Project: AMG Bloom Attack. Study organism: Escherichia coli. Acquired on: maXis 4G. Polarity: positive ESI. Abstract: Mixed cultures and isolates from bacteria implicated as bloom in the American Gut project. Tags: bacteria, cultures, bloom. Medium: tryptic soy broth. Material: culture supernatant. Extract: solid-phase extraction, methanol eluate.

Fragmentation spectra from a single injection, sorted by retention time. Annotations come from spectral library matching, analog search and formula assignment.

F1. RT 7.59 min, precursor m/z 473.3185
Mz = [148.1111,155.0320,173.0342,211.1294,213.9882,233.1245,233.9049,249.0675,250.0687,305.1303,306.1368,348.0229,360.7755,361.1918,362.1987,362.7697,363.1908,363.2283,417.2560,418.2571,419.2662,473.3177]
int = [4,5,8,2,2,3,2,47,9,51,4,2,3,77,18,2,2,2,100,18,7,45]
label = ["","","C7H10O3P+","","","","","","","C17H22O3P+","","","","C21H30O3P+","","","","","C25H38O3P+ (loss of C4H8)","","C25H40O3P+ (loss of C4H6)","C29H46O3P+ (precursor)"]
Annotation?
Ion C29H46O3P+, likely [M+H]+ of C29H45O3P; structure open. Class: Benzene and substituted derivatives.
Chance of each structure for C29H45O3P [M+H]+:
CC(C)(C)c1ccc(OP(C)(=O)Oc2ccc(C(C)(C)C)cc2C(C)(C)C)c(C(C)(C)C)c1 (25%)
bis(2,4-ditert-butylphenyl) methyl phosphite, COP(Oc1ccc(C(C)(C)C)cc1C(C)(C)C)Oc1ccc(C(C)(C)C)cc1C(C)(C)C (14%)
Cc1cc(C(C)(C)C)c(OP(O)Oc2ccc(C(C)(C)C)cc2C(C)(C)C)c(C(C)(C)C)c1 (11%)
none of these (50%)

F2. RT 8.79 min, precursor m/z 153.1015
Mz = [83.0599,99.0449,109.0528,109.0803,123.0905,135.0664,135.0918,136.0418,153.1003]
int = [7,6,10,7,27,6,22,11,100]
label = ["C4H7N2+ (loss of C4H6O)","","","","C7H11N2+ (loss of CH2O)","","C8H11N2+ (loss of H2O)","","C8H13N2O+ (precursor)"]
Identity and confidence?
Composition C8H13N2O+; not identified further.

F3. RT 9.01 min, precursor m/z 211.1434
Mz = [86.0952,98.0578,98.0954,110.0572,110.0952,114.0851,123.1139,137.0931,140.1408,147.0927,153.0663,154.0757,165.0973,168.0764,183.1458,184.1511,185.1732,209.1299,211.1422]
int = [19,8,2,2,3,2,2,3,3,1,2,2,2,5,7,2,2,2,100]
label = ["C5H12N+","C5H8NO+","C6H12N+","","C7H12N+","","","","C9H18N+ (loss of C2HNO2)","","C7H9N2O2+ (loss of C4H10)","","","","","","","","C11H19N2O2+ (precursor)"]
What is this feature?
Composition C11H19N2O2+; not identified further. Class: Carboxylic acids and derivatives.
Chance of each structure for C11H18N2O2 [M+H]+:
Cyclo(proline-leucine), CC(C)CC1NC(=O)C2CCCN2C1=O (16%)
CCCCC1NC(=O)C2CCCN2C1=O (3%)
none of these (81%)

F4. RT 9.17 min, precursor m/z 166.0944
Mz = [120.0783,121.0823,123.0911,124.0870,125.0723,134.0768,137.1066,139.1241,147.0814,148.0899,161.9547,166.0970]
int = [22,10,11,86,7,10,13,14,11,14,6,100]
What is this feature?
No annotation.

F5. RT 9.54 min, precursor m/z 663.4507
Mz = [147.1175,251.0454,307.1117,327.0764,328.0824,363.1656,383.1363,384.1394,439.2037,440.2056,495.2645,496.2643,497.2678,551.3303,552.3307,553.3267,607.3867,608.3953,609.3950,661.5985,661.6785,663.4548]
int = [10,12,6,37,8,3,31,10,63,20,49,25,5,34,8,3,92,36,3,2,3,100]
label = ["","","","","","","C22H24O4P+","","C26H32O4P+","","C30H40O4P+","","","C34H48O4P+","","","C38H56O4P+ (loss of C4H8)","","","","","C42H64O4P+ (precursor)"]
Annotation?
Putatively Tris(2,4-di-tert-butylphenyl)phosphate (C42H63O4P, [M+H]+): CC(C)(C)c1ccc(OP(=O)(Oc2ccc(C(C)(C)C)cc2C(C)(C)C)Oc2ccc(C(C)(C)C)cc2C(C)(C)C)c(C(C)(C)C)c1. Compound class: Organic acids and derivatives > Organic phosphoric acids and derivatives.

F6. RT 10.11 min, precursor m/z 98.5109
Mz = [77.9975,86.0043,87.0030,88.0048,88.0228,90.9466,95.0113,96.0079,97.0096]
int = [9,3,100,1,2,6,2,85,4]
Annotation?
Unknown.

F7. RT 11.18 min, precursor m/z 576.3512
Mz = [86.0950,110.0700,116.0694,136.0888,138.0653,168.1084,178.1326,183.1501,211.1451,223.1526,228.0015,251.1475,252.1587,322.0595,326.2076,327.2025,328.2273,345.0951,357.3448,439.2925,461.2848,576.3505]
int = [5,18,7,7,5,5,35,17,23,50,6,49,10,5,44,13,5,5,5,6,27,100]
label = ["C5H12N+","C5H8N3+","C5H10NO2+","","C6H8N3O+","","C10H16N3+","","C16H19+","","","","C14H22NO3+","","","","","","","","","C28H46N7O6+ (precursor)"]
What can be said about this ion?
Ion C28H46N7O6+, likely [M+H]+ of C28H45N7O6; structure open. Class: Polypeptides.
Chance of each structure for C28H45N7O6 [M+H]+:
CC(C)CC(NC(=O)C1CCCN1C(=O)C(CC(C)C)NC(=O)C(N)Cc1cnc[nH]1)C(=O)N1CCCC1C(=O)O (13%)
CCC(C)C(NC(=O)C1CCCN1C(=O)C(NC(=O)C(N)Cc1cnc[nH]1)C(C)CC)C(=O)N1CCCC1C(=O)O (in silico) (4%)
CCC(C)C(NC(=O)C(N)Cc1cnc[nH]1)C(=O)N1CCCC1C(=O)NC(CC(C)C)C(=O)N1CCCC1C(=O)O (in silico) (3%)
none of these (80%)

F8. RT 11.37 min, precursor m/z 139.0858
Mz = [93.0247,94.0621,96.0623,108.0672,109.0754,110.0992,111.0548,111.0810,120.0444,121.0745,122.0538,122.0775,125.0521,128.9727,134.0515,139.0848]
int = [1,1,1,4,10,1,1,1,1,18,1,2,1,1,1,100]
label = ["","","","","C6H9N2+ (loss of CH2O)","","C5H7N2O+ (loss of C2H4)","","","C7H9N2+ (loss of H2O)","","","","","","C7H11N2O+ (precursor)"]
What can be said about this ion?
Ion C7H11N2O+, likely [M+H]+ of C7H10N2O; structure open.
Chance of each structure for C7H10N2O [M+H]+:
2-(3-methylpyrazin-2-yl)ethanol, Cc1nccnc1CCO (15%)
2-(6-methylpyrazin-2-yl)ethanol, Cc1cncc(CCO)n1 (15%)
2-(5-methylpyrazin-2-yl)ethanol, Cc1cnc(CCO)cn1 (5%)
3-(2-methyl-1H-imidazol-5-yl)prop-2-en-1-ol, Cc1ncc(C=CCO)[nH]1 (3%)
none of these (62%)
